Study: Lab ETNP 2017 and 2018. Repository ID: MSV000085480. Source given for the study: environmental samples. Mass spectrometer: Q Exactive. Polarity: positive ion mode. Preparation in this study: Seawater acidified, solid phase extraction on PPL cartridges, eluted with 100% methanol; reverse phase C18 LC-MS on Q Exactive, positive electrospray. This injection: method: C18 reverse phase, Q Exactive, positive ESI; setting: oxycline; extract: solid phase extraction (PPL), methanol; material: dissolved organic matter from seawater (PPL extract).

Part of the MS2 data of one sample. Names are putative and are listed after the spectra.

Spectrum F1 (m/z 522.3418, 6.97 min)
81.0336 2
81.0702 2
82.0653 3
91.0544 1
93.0699 5 C7H9+
95.0855 2
105.0700 1
109.0649 2
110.0965 65 C7H12N+
150.1278 1
416.3160 8 C26H42NO3+ (C3H6O4 lost)
434.3268 17 C26H44NO4+ (C3H4O3 lost)
486.3223 5 C29H44NO5+ (2 H2O lost)
504.3321 19 C29H46NO6+ (H2O lost)
522.3427 100 C29H48NO7+ precursor
Spectrum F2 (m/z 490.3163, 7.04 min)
81.0337 2
81.0701 3
82.0653 2
91.0542 2
93.0699 5 C7H9+
109.0649 2
110.0965 100 C7H12N+
150.1280 3
416.3161 9 C26H42NO3+ (C2H2O3 lost)
454.2964 3
462.3211 3
472.3060 41 C28H42NO5+ (H2O lost)
490.3167 98 C28H44NO6+ precursor
Spectrum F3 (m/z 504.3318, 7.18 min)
81.0335 2
81.0700 3
82.0652 2
93.0698 5 C7H9+
109.0648 2
110.0963 100 C7H12N+
150.1277 2
430.3313 7 C27H44NO3+ (C2H2O3 lost)
468.3102 2
476.3369 2
486.3212 27 C29H44NO5+ (H2O lost)
504.3318 81 C29H46NO6+ precursor
Spectrum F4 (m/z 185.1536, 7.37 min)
81.0700 11 C6H9+ (C5H12O2 lost)
83.0857 11 C6H11+ (C5H10O2 lost)
84.9598 100
85.0649 21 C5H9O+ (C6H12O lost)
93.0699 3
95.0856 7 C7H11+ (C4H10O2 lost)
102.9702 24
107.0856 17 C8H11+ (C3H10O2 lost)
109.1012 23 C8H13+ (C3H8O2 lost)
116.9721 3
117.9797 5
120.9808 15
121.1013 8 C9H13+ (C2H8O2 lost)
123.1168 100 C9H15+ (C2H6O2 lost)
125.9864 5
127.1117 8 C8H15O+ (C3H6O lost)
134.0124 6
143.9969 23
149.1325 14 C11H17+ (2 H2O lost)
162.0074 27
167.1430 18 C11H19O+ (H2O lost)
180.0179 4
Spectrum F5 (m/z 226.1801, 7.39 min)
79.0544 7 C6H7+ (C7H17NO2 lost)
81.0700 28 C6H9+ (C7H15NO2 lost)
83.0857 26 C6H11+ (C7H13NO2 lost)
84.9598 24
93.0700 12 C7H9+ (C6H15NO2 lost)
95.0855 27 C7H11+ (C6H13NO2 lost)
97.0649 7 C6H9O+ (C7H15NO lost)
97.1012 17 C7H13+ (C6H11NO2 lost)
107.0855 23 C8H11+ (C5H13NO2 lost)
109.1011 7 C8H13+ (C5H11NO2 lost)
111.0805 9 C7H11O+ (C6H13NO lost)
121.1013 19 C9H13+ (C4H11NO2 lost)
124.1122 8 C8H14N+ (C5H10O2 lost)
143.9966 10
162.0074 37
163.1482 37 C12H19+ (CH5NO2 lost)
173.1327 11 C13H17+ (2 H2O + NH3 lost)
180.1747 82 C12H22N+ (CH2O2 lost)
181.1589 12 C12H21O+ (CH3NO lost)
198.1853 9 C12H24NO+ (CO lost)
208.1702 8 C13H22NO+ (H2O lost)
226.1802 100 C13H24NO2+ precursor
Spectrum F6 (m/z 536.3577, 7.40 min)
81.0337 2
81.0700 2
82.0653 2
93.0698 4 C7H9+
95.0853 1
109.0651 2
110.0965 56 C7H12N+
126.1250 2
150.1277 2
154.1226 1
430.3310 5 C27H44NO3+ (C3H6O4 lost)
448.3422 10 C27H46NO4+ (C3H4O3 lost)
474.3211 3 C28H44NO5+ (C2H6O2 lost)
500.3378 4 C30H46NO5+ (2 H2O lost)
518.3473 20 C30H48NO6+ (H2O lost)
536.3582 100 C30H50NO7+ precursor
Spectrum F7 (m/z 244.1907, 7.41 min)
81.0701 8 C6H9+ (C7H17NO3 lost)
83.0856 8 C6H11+ (C7H15NO3 lost)
93.0698 4
95.0855 8 C7H11+ (C6H15NO3 lost)
97.0647 2
97.1012 6 C7H13+ (C6H13NO3 lost)
107.0855 7 C8H11+ (C5H15NO3 lost)
111.0804 3
121.1012 6 C9H13+ (C4H13NO3 lost)
124.1119 2
163.1481 15 C12H19+ (CH7NO3 lost)
173.1326 4 C13H17+ (H9NO3 lost)
180.1747 31 C12H22N+ (CH2O2 + H2O lost)
181.1587 6 C12H21O+ (CH5NO2 lost)
198.1853 5 C12H24NO+ (CH2O2 lost)
208.1697 5 C13H22NO+ (2 H2O lost)
226.1802 100 C13H24NO2+ (H2O lost)
Spectrum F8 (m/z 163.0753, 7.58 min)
95.0492 3
105.0336 100 C7H5O+ (C3H6O lost)
116.9663 2
139.9821 5
140.0299 11
163.0755 24 C10H11O2+ precursor
Spectrum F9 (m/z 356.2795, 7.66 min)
79.0543 1
81.0700 11 C6H9+
84.0809 6 C5H10N+
95.0855 2 C7H11+
121.1012 1
123.1168 25 C9H15+
139.1117 1 C9H15O+
140.1433 14 C9H18N+
217.1436 3 C11H21O4+ (C9H17N lost)
356.2797 100 C20H38NO4+ precursor
Spectrum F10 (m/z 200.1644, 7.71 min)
81.0700 100 C6H9+ (C5H13NO2 lost)
83.0857 8 C6H11+ (C5H11NO2 lost)
85.0649 49 C5H9O+ (C6H13NO lost)
88.9684 10
91.0543 10 C7H7+ (C4H15NO2 lost)
95.0855 99 C7H11+ (C4H11NO2 lost)
97.0648 8 C6H9O+ (C5H13NO lost)
99.0804 9 C6H11O+ (C5H11NO lost)
105.0699 15 C8H9+ (C3H13NO2 lost)
116.1434 70 C7H18N+ (C4H4O2 lost)
119.0855 13 C9H11+ (C2H11NO2 lost)
121.1011 11 C9H13+ (C2H9NO2 lost)
123.1167 16 C9H15+ (C2H7NO2 lost)
128.9507 41
135.9454 14
137.1325 9 C10H17+ (CH5NO2 lost)
146.9613 36
147.1168 56 C11H15+ (2 H2O + NH3 lost)
153.9560 12
158.9613 15
165.1275 39 C11H17O+ (H2O + NH3 lost)
183.1380 20 C11H19O2+ (NH3 lost)
Spectrum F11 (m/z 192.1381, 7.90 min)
91.0540 3
100.0244 2
100.0756 5 C5H10NO+ (C7H8 lost)
105.0701 3
109.0650 3
119.0492 100 C8H7O+ (C4H11N lost)
128.0193 13
133.0648 11 C9H9O+ (C3H9N lost)
146.0301 2
192.1383 89 C12H18NO+ precursor
Spectrum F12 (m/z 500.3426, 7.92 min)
81.0701 3
87.0442 99 C4H7O2+
89.0598 100 C4H9O2+
117.0914 4 C6H13O2+
122.0967 5
124.1129 4
129.0913 8 C7H13O2+
147.1017 28 C7H15O3+
205.1440 11 C10H21O4+
309.8017 4
500.3373 37 C23H50NO10+ precursor

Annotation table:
F1 (522.3418): Composition C29H48NO7+; not identified further.
F2 (490.3163): Composition C28H44NO6+; not identified further.
F3 (504.3318): Composition C29H46NO6+; not identified further.
F4 (185.1536): C11H21O2+; most likely C11H20O2 as [M+H]+. No structure assigned.
F5 (226.1801): Composition C13H24NO2+; not identified further.
Structure candidates, most likely first: 13-amino-13-oxotridecanoic acid, NC(=O)CCCCCCCCCCCC(=O)O as [M+H-H2O]+ (in silico) (7%) | 12-cyanododecanoic acid, N#CCCCCCCCCCCCC(=O)O as [M+H]+ (4%) | none of these (89%)
F6 (536.3577): Composition C30H50NO7+; not identified further.
F7 (244.1907): C13H26NO3+; most likely C13H25NO3 as [M+H]+. No structure assigned. Likely class: Fatty Acyls.
Structure candidates for C13H25NO3 [M+H]+, most likely first: 13-amino-13-oxotridecanoic acid, NC(=O)CCCCCCCCCCCC(=O)O (in silico) (21%) | none of these (79%)
F8 (163.0753): Composition C10H11O2+; not identified further.
Structure candidates, most likely first: 3-hydroxypropyl benzoate, O=C(OCCCO)c1ccccc1 as [M+H-H2O]+ (4%) | Benzoylacetone, CC(=O)CC(=O)c1ccccc1 as [M+H]+ (4%) | Allyl benzoate, C=CCOC(=O)c1ccccc1 as [M+H]+ (4%) | none of these (88%)
F9 (356.2795): Composition C20H38NO4+; not identified further. Likely class: Fatty Acyls.
F10 (200.1644): Composition C11H22NO2+; not identified further.
F11 (192.1381): Composition C12H18NO+; not identified further. Likely class: Benzene and substituted derivatives.
F12 (500.3426): C23H50NO10+; most likely C23H46O10 as [M+NH4]+. No structure assigned. Likely class: Organooxygen compounds.
